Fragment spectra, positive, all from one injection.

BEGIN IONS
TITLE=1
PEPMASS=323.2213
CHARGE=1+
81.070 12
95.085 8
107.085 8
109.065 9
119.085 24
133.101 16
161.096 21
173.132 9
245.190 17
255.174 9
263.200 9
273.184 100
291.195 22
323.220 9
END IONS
Composition C19H31O4+; not identified further. It comes off at 9.1 min.
Peak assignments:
- 81.070 C6H9+
- 95.085 C7H11+
- 107.085 C8H11+
- 109.065 C7H9O+
- 119.085 C9H11+
- 133.101 C10H13+
- 161.096 C11H13O+
- 173.132 C13H17+
- 245.190 C17H25O+ (C2H6O3 lost)
- 255.174 C18H23O+ (CH8O3 lost)
- 263.200 C17H27O2+ (C2H4O2 lost)
- 273.184 C18H25O2+ (CH6O2 lost)
- 291.195 C18H27O3+ (CH4O lost)
- 323.220 precursor

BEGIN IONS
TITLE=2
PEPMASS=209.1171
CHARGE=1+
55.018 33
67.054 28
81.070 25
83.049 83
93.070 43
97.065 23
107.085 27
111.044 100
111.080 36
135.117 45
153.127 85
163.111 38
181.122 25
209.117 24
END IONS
Composition C12H17O3+; not identified further. Possibly formed in the source. It comes off at 9.1 min.
Peak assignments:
- 55.018 C3H3O+
- 67.054 C5H7+
- 81.070 C6H9+
- 83.049 C5H7O+
- 93.070 C7H9+
- 97.065 C6H9O+
- 107.085 C8H11+
- 111.044 C6H7O2+ (C6H10O lost)
- 111.080 C7H11O+ (C5H6O2 lost)
- 135.117 C10H15+ (C2H2O3 lost)
- 153.127 C10H17O+ (C2O2 lost)
- 163.111 C11H15O+ (CH2O2 lost)
- 181.122 C11H17O2+ (CO lost)
- 209.117 precursor

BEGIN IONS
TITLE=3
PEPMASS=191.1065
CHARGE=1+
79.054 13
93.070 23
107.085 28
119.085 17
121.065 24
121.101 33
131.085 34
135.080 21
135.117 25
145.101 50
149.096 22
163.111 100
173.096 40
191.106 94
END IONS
Composition C12H15O2+; not identified further. Possibly formed in the source. It comes off at 9.1 min.
Peak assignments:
- 79.054 C6H7+
- 93.070 C7H9+ (C5H6O2 lost)
- 107.085 C8H11+ (C4H4O2 lost)
- 119.085 C9H11+ (C3H4O2 lost)
- 121.065 C8H9O+ (C4H6O lost)
- 121.101 C9H13+ (C3H2O2 lost)
- 131.085 C10H11+ (C2H4O2 lost)
- 135.080 C9H11O+ (C3H4O lost)
- 135.117 C10H15+ (C2O2 lost)
- 145.101 C11H13+ (CH2O2 lost)
- 149.096 C10H13O+ (C2H2O lost)
- 163.111 C11H15O+ (CO lost)
- 173.096 C12H13O+ (H2O lost)
- 191.106 precursor

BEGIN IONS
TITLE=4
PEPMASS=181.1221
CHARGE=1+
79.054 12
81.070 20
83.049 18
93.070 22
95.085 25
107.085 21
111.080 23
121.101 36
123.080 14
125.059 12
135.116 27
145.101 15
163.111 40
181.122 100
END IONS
Composition C11H17O2+; not identified further. Likely class: Benzofurans. It comes off at 9.1 min.
Peak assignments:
- 79.054 C6H7+
- 81.070 C6H9+
- 83.049 C5H7O+ (C6H10O lost)
- 93.070 C7H9+ (C4H8O2 lost)
- 95.085 C7H11+ (C4H6O2 lost)
- 107.085 C8H11+ (C3H6O2 lost)
- 111.080 C7H11O+ (C4H6O lost)
- 121.101 C9H13+ (C2H4O2 lost)
- 123.080 C8H11O+ (C3H6O lost)
- 125.059 C7H9O2+ (C4H8 lost)
- 135.116 C10H15+ (CH2O2 lost)
- 145.101 C11H13+ (2 H2O lost)
- 163.111 C11H15O+ (H2O lost)
- 181.122 precursor

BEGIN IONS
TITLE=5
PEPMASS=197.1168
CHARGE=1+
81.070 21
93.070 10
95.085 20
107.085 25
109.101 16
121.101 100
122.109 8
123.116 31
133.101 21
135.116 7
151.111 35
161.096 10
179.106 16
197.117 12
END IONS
Composition C11H17O3+; not identified further. It comes off at 9.1 min.
Peak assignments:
- 81.070 C6H9+
- 93.070 C7H9+
- 95.085 C7H11+
- 107.085 C8H11+ (C3H6O3 lost)
- 109.101 C8H13+ (C3H4O3 lost)
- 121.101 C9H13+ (C2H4O3 lost)
- 123.116 C9H15+ (C2H2O3 lost)
- 133.101 C10H13+ (CH2O2 + H2O lost)
- 135.116 C10H15+ (CH2O3 lost)
- 151.111 C10H15O+ (CH2O2 lost)
- 161.096 C11H13O+ (2 H2O lost)
- 179.106 C11H15O2+ (H2O lost)
- 197.117 precursor

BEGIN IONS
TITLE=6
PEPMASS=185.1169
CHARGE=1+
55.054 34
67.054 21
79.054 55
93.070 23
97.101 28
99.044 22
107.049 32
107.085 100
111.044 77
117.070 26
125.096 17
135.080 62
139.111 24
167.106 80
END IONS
Ion C10H17O3+, likely [M+H]+ of C10H16O3; structure open. It comes off at 9.2 min.
Peak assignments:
- 55.054 C4H7+
- 67.054 C5H7+
- 79.054 C6H7+
- 93.070 C7H9+ (C3H8O3 lost)
- 97.101 C7H13+ (C3H4O3 lost)
- 99.044 C5H7O2+ (C5H10O lost)
- 107.049 C7H7O+ (C3H10O2 lost)
- 107.085 C8H11+ (C2H6O3 lost)
- 111.044 C6H7O2+ (C4H10O lost)
- 117.070 C9H9+ (CH8O3 lost)
- 125.096 C8H13O+ (C2H4O2 lost)
- 135.080 C9H11O+ (CH6O2 lost)
- 139.111 C9H15O+ (CH2O2 lost)
- 167.106 C10H15O2+ (H2O lost)

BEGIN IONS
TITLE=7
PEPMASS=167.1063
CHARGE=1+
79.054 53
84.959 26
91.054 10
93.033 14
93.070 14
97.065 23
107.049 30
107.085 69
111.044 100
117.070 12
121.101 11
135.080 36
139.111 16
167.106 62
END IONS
Composition C10H15O2+; not identified further. It comes off at 9.2 min.
Peak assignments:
- 79.054 C6H7+ (C4H8O2 lost)
- 91.054 C7H7+ (C3H8O2 lost)
- 93.033 C6H5O+ (C4H10O lost)
- 93.070 C7H9+ (C3H6O2 lost)
- 97.065 C6H9O+ (C4H6O lost)
- 107.049 C7H7O+ (C3H8O lost)
- 107.085 C8H11+ (C2H4O2 lost)
- 111.044 C6H7O2+ (C4H8 lost)
- 117.070 C9H9+ (CH6O2 lost)
- 121.101 C9H13+ (CH2O2 lost)
- 135.080 C9H11O+ (CH4O lost)
- 139.111 C9H15O+ (CO lost)
- 167.106 precursor

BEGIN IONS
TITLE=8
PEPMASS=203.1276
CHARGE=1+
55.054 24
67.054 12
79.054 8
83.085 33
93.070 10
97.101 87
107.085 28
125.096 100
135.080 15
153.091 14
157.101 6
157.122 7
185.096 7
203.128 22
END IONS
Composition C10H19O4+; not identified further. Possibly formed in the source. It comes off at 9.2 min.
Peak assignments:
- 55.054 C4H7+
- 67.054 C5H7+
- 79.054 C6H7+
- 83.085 C6H11+
- 93.070 C7H9+
- 97.101 C7H13+
- 107.085 C8H11+ (C2H8O4 lost)
- 125.096 C8H13O+ (C2H6O3 lost)
- 135.080 C9H11O+ (CH8O3 lost)
- 153.091 C9H13O2+ (CH6O2 lost)
- 157.122 C9H17O2+ (CH2O2 lost)
- 203.128 precursor

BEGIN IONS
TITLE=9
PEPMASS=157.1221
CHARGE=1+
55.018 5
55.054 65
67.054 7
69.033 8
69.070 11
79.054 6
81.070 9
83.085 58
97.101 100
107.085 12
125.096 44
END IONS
Composition C9H17O2+; not identified further. It comes off at 9.2 min.
Peak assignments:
- 55.018 C3H3O+
- 55.054 C4H7+
- 67.054 C5H7+ (C4H10O2 lost)
- 69.033 C4H5O+ (C5H12O lost)
- 69.070 C5H9+ (C4H8O2 lost)
- 79.054 C6H7+ (C3H10O2 lost)
- 81.070 C6H9+ (C3H8O2 lost)
- 83.085 C6H11+ (C3H6O2 lost)
- 97.101 C7H13+ (C2H4O2 lost)
- 107.085 C8H11+ (CH6O2 lost)
- 125.096 C8H13O+ (CH4O lost)

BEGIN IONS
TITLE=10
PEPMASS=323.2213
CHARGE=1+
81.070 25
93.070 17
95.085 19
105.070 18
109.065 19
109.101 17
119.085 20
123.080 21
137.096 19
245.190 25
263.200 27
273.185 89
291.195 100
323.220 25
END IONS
Ion C19H31O4+, likely [M+H]+ of C19H30O4; structure open. It comes off at 9.2 min.
Peak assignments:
- 81.070 C6H9+
- 93.070 C7H9+
- 95.085 C7H11+
- 105.070 C8H9+
- 109.065 C7H9O+
- 109.101 C8H13+
- 119.085 C9H11+
- 123.080 C8H11O+
- 137.096 C9H13O+
- 245.190 C17H25O+ (C2H6O3 lost)
- 263.200 C17H27O2+ (C2H4O2 lost)
- 273.185 C18H25O2+ (CH6O2 lost)
- 291.195 C18H27O3+ (CH4O lost)
- 323.220 precursor

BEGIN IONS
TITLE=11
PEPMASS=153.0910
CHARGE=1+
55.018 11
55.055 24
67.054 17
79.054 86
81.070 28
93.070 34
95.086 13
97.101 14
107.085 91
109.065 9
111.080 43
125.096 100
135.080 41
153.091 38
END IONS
Composition C9H13O2+; not identified further. Possibly formed in the source. It comes off at 9.2 min.
Peak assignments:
- 55.018 C3H3O+ (C6H10O lost)
- 55.055 C4H7+ (C5H6O2 lost)
- 67.054 C5H7+ (C4H6O2 lost)
- 79.054 C6H7+ (C3H6O2 lost)
- 81.070 C6H9+ (C3H4O2 lost)
- 93.070 C7H9+ (C2H4O2 lost)
- 95.086 C7H11+ (C2H2O2 lost)
- 97.101 C7H13+ (C2O2 lost)
- 107.085 C8H11+ (CH2O2 lost)
- 109.065 C7H9O+ (C2H4O lost)
- 111.080 C7H11O+ (C2H2O lost)
- 125.096 C8H13O+ (CO lost)
- 135.080 C9H11O+ (H2O lost)
- 153.091 precursor

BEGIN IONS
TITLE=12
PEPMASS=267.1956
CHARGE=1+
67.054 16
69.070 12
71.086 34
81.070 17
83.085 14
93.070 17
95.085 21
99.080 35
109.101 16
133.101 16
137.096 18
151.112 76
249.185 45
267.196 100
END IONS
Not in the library, but it fragments like FA 18:3;O offset by -28.0313 = -C2H4. 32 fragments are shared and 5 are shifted. Ion C16H27O3+, neutral C16H26O3. Probably C2H4 fewer (chain two carbons shorter); the site is not known. The link is tentative. It comes off at 9.2 min.
Peak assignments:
- 67.054 C5H7+
- 69.070 C5H9+
- 71.086 C5H11+
- 81.070 C6H9+
- 83.085 C6H11+
- 93.070 C7H9+
- 95.085 C7H11+
- 99.080 C6H11O+
- 109.101 C8H13+
- 133.101 C10H13+
- 137.096 C9H13O+
- 151.112 C10H15O+
- 249.185 C16H25O2+ (H2O lost)
- 267.196 precursor

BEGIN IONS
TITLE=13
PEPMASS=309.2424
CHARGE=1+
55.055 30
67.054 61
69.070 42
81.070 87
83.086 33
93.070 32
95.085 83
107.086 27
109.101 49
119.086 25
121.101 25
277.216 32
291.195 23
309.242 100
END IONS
Composition C19H33O3+; not identified further. It comes off at 9.3 min.
Peak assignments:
- 55.055 C4H7+
- 67.054 C5H7+
- 69.070 C5H9+
- 81.070 C6H9+
- 83.086 C6H11+
- 93.070 C7H9+
- 95.085 C7H11+
- 107.086 C8H11+
- 109.101 C8H13+
- 119.086 C9H11+
- 121.101 C9H13+
- 277.216 C18H29O2+ (CH4O lost)
- 309.242 precursor

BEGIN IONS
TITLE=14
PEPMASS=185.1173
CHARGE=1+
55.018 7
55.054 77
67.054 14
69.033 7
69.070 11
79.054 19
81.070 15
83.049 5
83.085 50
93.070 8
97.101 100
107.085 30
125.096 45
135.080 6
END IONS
Composition C10H17O3+; not identified further. It comes off at 9.3 min.
Peak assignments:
- 55.018 C3H3O+
- 55.054 C4H7+
- 67.054 C5H7+
- 69.033 C4H5O+
- 69.070 C5H9+
- 79.054 C6H7+
- 81.070 C6H9+
- 83.049 C5H7O+
- 83.085 C6H11+
- 93.070 C7H9+ (C3H8O3 lost)
- 97.101 C7H13+ (C3H4O3 lost)
- 107.085 C8H11+ (C2H6O3 lost)
- 125.096 C8H13O+ (C2H4O2 lost)
- 135.080 C9H11O+ (CH6O2 lost)

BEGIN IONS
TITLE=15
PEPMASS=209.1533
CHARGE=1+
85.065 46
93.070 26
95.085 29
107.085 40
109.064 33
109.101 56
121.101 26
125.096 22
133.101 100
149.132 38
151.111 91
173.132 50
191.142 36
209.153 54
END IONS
Composition C13H21O2+; not identified further. It comes off at 9.3 min.
Peak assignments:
- 85.065 C5H9O+
- 93.070 C7H9+
- 95.085 C7H11+
- 107.085 C8H11+
- 109.064 C7H9O+
- 109.101 C8H13+
- 121.101 C9H13+ (C4H8O2 lost)
- 125.096 C8H13O+ (C5H8O lost)
- 133.101 C10H13+ (C3H8O2 lost)
- 149.132 C11H17+ (C2H4O2 lost)
- 151.111 C10H15O+ (C3H6O lost)
- 173.132 C13H17+ (2 H2O lost)
- 191.142 C13H19O+ (H2O lost)
- 209.153 precursor

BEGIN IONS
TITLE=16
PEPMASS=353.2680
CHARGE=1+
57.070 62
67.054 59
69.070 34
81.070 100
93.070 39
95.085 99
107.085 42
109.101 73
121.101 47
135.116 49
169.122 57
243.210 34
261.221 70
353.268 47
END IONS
Composition C21H37O4+; not identified further. It comes off at 9.3 min.
Peak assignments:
- 57.070 C4H9+
- 67.054 C5H7+
- 69.070 C5H9+
- 81.070 C6H9+
- 93.070 C7H9+
- 95.085 C7H11+
- 107.085 C8H11+
- 109.101 C8H13+
- 121.101 C9H13+
- 135.116 C10H15+
- 169.122 C10H17O2+
- 243.210 C18H27+
- 261.221 C18H29O+ (C3H8O3 lost)
- 353.268 precursor

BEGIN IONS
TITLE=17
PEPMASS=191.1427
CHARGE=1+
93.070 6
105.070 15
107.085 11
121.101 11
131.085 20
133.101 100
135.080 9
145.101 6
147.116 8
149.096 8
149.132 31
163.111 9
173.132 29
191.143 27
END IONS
Composition C13H19O+; not identified further. It comes off at 9.3 min.
Peak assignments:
- 93.070 C7H9+ (C6H10O lost)
- 105.070 C8H9+ (C5H10O lost)
- 107.085 C8H11+ (C5H8O lost)
- 121.101 C9H13+ (C4H6O lost)
- 131.085 C10H11+ (C3H8O lost)
- 133.101 C10H13+ (C3H6O lost)
- 135.080 C9H11O+ (C4H8 lost)
- 145.101 C11H13+ (C2H6O lost)
- 147.116 C11H15+ (C2H4O lost)
- 149.096 C10H13O+ (C3H6 lost)
- 149.132 C11H17+ (C2H2O lost)
- 163.111 C11H15O+ (C2H4 lost)
- 173.132 C13H17+ (H2O lost)
- 191.143 precursor

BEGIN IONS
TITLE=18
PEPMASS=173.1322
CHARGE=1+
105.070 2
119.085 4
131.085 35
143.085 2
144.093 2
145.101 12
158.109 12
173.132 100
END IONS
Composition C13H17+; not identified further. It comes off at 9.3 min.
Peak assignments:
- 105.070 C8H9+ (C5H8 lost)
- 119.085 C9H11+ (C4H6 lost)
- 131.085 C10H11+ (C3H6 lost)
- 143.085 C11H11+ (C2H6 lost)
- 145.101 C11H13+ (C2H4 lost)
- 158.109 C12H14+•
- 173.132 precursor

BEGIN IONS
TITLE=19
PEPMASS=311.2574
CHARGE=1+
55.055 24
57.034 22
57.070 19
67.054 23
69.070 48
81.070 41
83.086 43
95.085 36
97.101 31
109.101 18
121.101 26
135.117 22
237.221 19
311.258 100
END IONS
Composition C19H35O3+; not identified further. Likely class: Glycerolipids. It comes off at 9.3 min.
Peak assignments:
- 55.055 C4H7+
- 57.034 C3H5O+
- 57.070 C4H9+
- 67.054 C5H7+
- 69.070 C5H9+
- 81.070 C6H9+
- 83.086 C6H11+
- 95.085 C7H11+
- 97.101 C7H13+
- 109.101 C8H13+
- 121.101 C9H13+
- 135.117 C10H15+
- 237.221 C16H29O+ (C3H6O2 lost)
- 311.258 precursor

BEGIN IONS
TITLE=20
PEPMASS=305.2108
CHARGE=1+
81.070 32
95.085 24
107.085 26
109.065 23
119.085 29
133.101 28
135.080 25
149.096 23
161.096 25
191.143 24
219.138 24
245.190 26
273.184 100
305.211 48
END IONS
Composition C19H29O3+; not identified further. It comes off at 9.3 min.
Peak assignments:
- 81.070 C6H9+
- 95.085 C7H11+
- 107.085 C8H11+
- 109.065 C7H9O+
- 119.085 C9H11+
- 133.101 C10H13+
- 135.080 C9H11O+
- 149.096 C10H13O+
- 161.096 C11H13O+
- 191.143 C13H19O+
- 219.138 C14H19O2+ (C5H10O lost)
- 245.190 C17H25O+ (C2H4O2 lost)
- 273.184 C18H25O2+ (CH4O lost)
- 305.211 precursor

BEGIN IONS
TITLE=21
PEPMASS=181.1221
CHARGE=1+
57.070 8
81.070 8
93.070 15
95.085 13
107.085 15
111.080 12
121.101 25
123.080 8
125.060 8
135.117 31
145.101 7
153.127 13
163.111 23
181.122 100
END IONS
Neutral formula C11H16O2 ([M+H]+); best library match Dihydroactinidiolide, SMILES CC1(C)CCCC2(C)OC(=O)C=C12. It comes off at 9.3 min.
Peak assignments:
- 57.070 C4H9+
- 81.070 C6H9+
- 93.070 C7H9+ (C4H8O2 lost)
- 95.085 C7H11+ (C4H6O2 lost)
- 107.085 C8H11+ (C3H6O2 lost)
- 121.101 C9H13+ (C2H4O2 lost)
- 123.080 C8H11O+ (C3H6O lost)
- 125.060 C7H9O2+ (C4H8 lost)
- 135.117 C10H15+ (CH2O2 lost)
- 145.101 C11H13+ (2 H2O lost)
- 153.127 C10H17O+ (CO lost)
- 163.111 C11H15O+ (H2O lost)
- 181.122 precursor

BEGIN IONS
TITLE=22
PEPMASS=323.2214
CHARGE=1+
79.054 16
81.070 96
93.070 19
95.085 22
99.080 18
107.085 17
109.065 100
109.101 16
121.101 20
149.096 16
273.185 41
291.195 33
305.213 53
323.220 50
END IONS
Composition C19H31O4+; not identified further. It comes off at 9.3 min.
Peak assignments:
- 79.054 C6H7+
- 81.070 C6H9+
- 93.070 C7H9+
- 95.085 C7H11+
- 99.080 C6H11O+
- 107.085 C8H11+
- 109.065 C7H9O+
- 109.101 C8H13+
- 121.101 C9H13+
- 149.096 C10H13O+
- 273.185 C18H25O2+ (CH6O2 lost)
- 291.195 C18H27O3+ (CH4O lost)
- 323.220 precursor

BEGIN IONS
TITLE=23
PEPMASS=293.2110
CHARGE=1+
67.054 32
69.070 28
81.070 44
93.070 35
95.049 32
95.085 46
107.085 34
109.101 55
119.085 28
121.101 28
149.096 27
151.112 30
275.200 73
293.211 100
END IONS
Composition C18H29O3+; not identified further. Possibly formed in the source. It comes off at 9.4 min.
Peak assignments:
- 67.054 C5H7+
- 69.070 C5H9+
- 81.070 C6H9+
- 93.070 C7H9+
- 95.049 C6H7O+
- 95.085 C7H11+
- 107.085 C8H11+
- 109.101 C8H13+
- 119.085 C9H11+
- 121.101 C9H13+
- 149.096 C10H13O+
- 151.112 C10H15O+
- 275.200 C18H27O2+ (H2O lost)
- 293.211 precursor

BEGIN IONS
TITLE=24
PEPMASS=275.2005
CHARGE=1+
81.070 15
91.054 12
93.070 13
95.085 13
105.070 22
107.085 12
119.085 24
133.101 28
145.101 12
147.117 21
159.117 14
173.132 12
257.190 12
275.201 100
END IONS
Composition C18H27O2+; not identified further. Likely class: Fatty Acyls. It comes off at 9.4 min.
Peak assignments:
- 81.070 C6H9+
- 91.054 C7H7+
- 93.070 C7H9+
- 95.085 C7H11+
- 105.070 C8H9+
- 107.085 C8H11+
- 119.085 C9H11+
- 133.101 C10H13+
- 145.101 C11H13+
- 147.117 C11H15+
- 159.117 C12H15+
- 173.132 C13H17+
- 257.190 C18H25O+ (H2O lost)
- 275.201 precursor

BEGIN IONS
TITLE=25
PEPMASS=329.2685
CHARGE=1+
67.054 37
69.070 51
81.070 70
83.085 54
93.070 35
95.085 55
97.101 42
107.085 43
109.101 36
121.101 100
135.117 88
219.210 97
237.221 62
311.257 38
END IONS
Composition C19H37O4+; not identified further. It comes off at 9.4 min.
Peak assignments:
- 67.054 C5H7+
- 69.070 C5H9+
- 81.070 C6H9+
- 83.085 C6H11+
- 93.070 C7H9+
- 95.085 C7H11+
- 97.101 C7H13+
- 107.085 C8H11+
- 109.101 C8H13+
- 121.101 C9H13+
- 135.117 C10H15+
- 219.210 C16H27+
- 237.221 C16H29O+ (C3H8O3 lost)
- 311.257 C19H35O3+ (H2O lost)

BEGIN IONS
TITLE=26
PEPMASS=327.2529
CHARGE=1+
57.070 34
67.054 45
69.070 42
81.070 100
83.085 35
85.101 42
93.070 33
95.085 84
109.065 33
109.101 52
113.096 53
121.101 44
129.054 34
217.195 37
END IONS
Composition C19H35O4+; not identified further. It comes off at 9.4 min.
Peak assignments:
- 57.070 C4H9+
- 67.054 C5H7+
- 69.070 C5H9+
- 81.070 C6H9+
- 83.085 C6H11+
- 85.101 C6H13+
- 93.070 C7H9+
- 95.085 C7H11+
- 109.065 C7H9O+
- 109.101 C8H13+
- 113.096 C7H13O+
- 121.101 C9H13+
- 129.054 C6H9O3+
- 217.195 C16H25+

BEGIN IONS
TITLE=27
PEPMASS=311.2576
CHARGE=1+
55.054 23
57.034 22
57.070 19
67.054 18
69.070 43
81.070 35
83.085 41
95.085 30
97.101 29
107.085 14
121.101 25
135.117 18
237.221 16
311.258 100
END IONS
Composition C19H35O3+; not identified further. Likely class: Glycerolipids. Possibly formed in the source. It comes off at 9.4 min.
Peak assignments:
- 55.054 C4H7+
- 57.034 C3H5O+
- 57.070 C4H9+
- 67.054 C5H7+
- 69.070 C5H9+
- 81.070 C6H9+
- 83.085 C6H11+
- 95.085 C7H11+
- 97.101 C7H13+
- 107.085 C8H11+
- 121.101 C9H13+
- 135.117 C10H15+
- 237.221 C16H29O+ (C3H6O2 lost)
- 311.258 precursor

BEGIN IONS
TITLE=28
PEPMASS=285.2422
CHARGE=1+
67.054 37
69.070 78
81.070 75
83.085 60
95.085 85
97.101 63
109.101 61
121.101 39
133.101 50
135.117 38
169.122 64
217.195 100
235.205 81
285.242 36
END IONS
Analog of Methyl 12-hydroxyoctadecanoate (CCCCCCC(O)CCCCCCCCCCC(=O)OC); mass difference -30.0470, -C2H6. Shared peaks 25, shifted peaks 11. Likely C17H32O3, observed as [M+H]+. Treat the relationship as a lead only. It comes off at 9.4 min.
Peak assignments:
- 67.054 C5H7+
- 69.070 C5H9+
- 81.070 C6H9+
- 83.085 C6H11+
- 95.085 C7H11+
- 97.101 C7H13+
- 109.101 C8H13+
- 121.101 C9H13+
- 133.101 C10H13+
- 135.117 C10H15+
- 217.195 C16H25+ (CH8O3 lost)
- 235.205 C16H27O+ (CH6O2 lost)
- 285.242 precursor

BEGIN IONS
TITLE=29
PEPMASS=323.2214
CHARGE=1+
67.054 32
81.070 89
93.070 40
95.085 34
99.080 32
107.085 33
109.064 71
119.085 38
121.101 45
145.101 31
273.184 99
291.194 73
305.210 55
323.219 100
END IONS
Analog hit: FA 18:3;O2 | [M+H-H2O]+ | delta +30.0106 | +CH2O. 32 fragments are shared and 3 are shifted. Ion formula C19H31O4+. The link is tentative. It comes off at 9.4 min.
Peak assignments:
- 67.054 C5H7+
- 81.070 C6H9+
- 93.070 C7H9+
- 95.085 C7H11+
- 99.080 C6H11O+
- 107.085 C8H11+
- 109.064 C7H9O+
- 119.085 C9H11+
- 121.101 C9H13+
- 145.101 C11H13+
- 305.210 C19H29O3+ (H2O lost)
- 323.219 precursor

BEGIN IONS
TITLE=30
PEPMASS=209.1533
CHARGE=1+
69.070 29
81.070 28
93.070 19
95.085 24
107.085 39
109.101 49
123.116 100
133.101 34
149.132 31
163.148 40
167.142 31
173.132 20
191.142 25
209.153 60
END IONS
Composition C13H21O2+; not identified further. It comes off at 9.4 min.
Peak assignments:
- 69.070 C5H9+
- 81.070 C6H9+
- 93.070 C7H9+
- 95.085 C7H11+
- 107.085 C8H11+
- 109.101 C8H13+
- 123.116 C9H15+ (C4H6O2 lost)
- 133.101 C10H13+ (C3H8O2 lost)
- 149.132 C11H17+ (C2H4O2 lost)
- 163.148 C12H19+ (CH2O2 lost)
- 167.142 C11H19O+ (C2H2O lost)
- 173.132 C13H17+ (2 H2O lost)
- 191.142 C13H19O+ (H2O lost)
- 209.153 precursor

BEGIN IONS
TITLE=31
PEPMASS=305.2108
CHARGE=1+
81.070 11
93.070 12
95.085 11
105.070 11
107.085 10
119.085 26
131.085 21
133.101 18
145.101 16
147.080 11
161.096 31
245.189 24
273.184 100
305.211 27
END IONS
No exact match. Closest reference: Butaprost, CCCC1(C(O)CC=CC2C(O)CC(=O)C2CCCCCCC(=O)OC)CCC1 ([M+H-2H2O]+ 373.2737), shifted by -68.0626 (-C5H8). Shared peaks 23, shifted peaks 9. That gives C19H29O3+. The scaffold is a hypothesis. Possibly an in-source product of scan 29. It comes off at 9.5 min.
Peak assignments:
- 81.070 C6H9+
- 93.070 C7H9+
- 95.085 C7H11+
- 105.070 C8H9+
- 107.085 C8H11+
- 119.085 C9H11+
- 131.085 C10H11+
- 133.101 C10H13+
- 145.101 C11H13+
- 161.096 C11H13O+
- 245.189 C17H25O+ (C2H4O2 lost)
- 273.184 C18H25O2+ (CH4O lost)
- 305.211 precursor

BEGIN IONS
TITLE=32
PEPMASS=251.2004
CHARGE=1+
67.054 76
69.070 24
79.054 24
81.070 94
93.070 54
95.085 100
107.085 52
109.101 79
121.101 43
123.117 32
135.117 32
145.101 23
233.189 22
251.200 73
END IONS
Composition C16H27O2+; not identified further. It comes off at 9.5 min.
Peak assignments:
- 67.054 C5H7+
- 69.070 C5H9+
- 79.054 C6H7+
- 81.070 C6H9+
- 93.070 C7H9+
- 95.085 C7H11+
- 107.085 C8H11+
- 109.101 C8H13+
- 121.101 C9H13+
- 123.117 C9H15+
- 135.117 C10H15+
- 233.189 C16H25O+ (H2O lost)
- 251.200 precursor

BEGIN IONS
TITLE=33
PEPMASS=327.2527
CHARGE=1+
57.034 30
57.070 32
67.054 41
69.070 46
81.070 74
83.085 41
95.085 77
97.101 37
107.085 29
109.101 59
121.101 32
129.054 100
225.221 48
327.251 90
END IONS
Composition C19H35O4+; not identified further. It comes off at 9.5 min.
Peak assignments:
- 57.034 C3H5O+
- 57.070 C4H9+
- 67.054 C5H7+
- 69.070 C5H9+
- 81.070 C6H9+
- 83.085 C6H11+
- 95.085 C7H11+
- 97.101 C7H13+
- 107.085 C8H11+
- 109.101 C8H13+
- 121.101 C9H13+
- 129.054 C6H9O3+
- 225.221 C15H29O+
- 327.251 precursor

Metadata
Source given for the study: environmental samples
Material: algae extract
Method: laboratory 16
Extract: PPL solid-phase extraction
Study: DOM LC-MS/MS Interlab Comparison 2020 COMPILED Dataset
